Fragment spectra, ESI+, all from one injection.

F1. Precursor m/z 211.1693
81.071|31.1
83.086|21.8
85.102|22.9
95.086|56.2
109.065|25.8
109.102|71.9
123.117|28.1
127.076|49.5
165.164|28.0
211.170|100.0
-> Likely formula C13H22O2 ([M+H]+, ion C13H23O2+). Confidence 0.98. RT = 355 s.
Fragment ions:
81.071 C6H9+
83.086 C6H11+
85.102 C6H13+
95.086 C7H11+
109.065 C7H9O+
109.102 C8H13+
123.117 C9H15+
127.076 C7H11O2+
165.164 C12H21+
211.170 C13H23O2+ precursor

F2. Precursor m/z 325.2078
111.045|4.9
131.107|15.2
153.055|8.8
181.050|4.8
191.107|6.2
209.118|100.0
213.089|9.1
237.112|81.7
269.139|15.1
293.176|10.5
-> No confident match or formula. RT = 351 s

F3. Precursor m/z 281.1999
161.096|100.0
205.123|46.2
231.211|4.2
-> Not annotated. RT = 348 s

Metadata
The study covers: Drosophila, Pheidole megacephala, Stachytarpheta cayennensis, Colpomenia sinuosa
Acquired on: Q Exactive
Latitude and longitude as deposited: 21.62 N, 158.01 W
Material: seawater dissolved organic matter
Method: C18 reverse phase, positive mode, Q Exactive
Extract: methanol (100%)
Title: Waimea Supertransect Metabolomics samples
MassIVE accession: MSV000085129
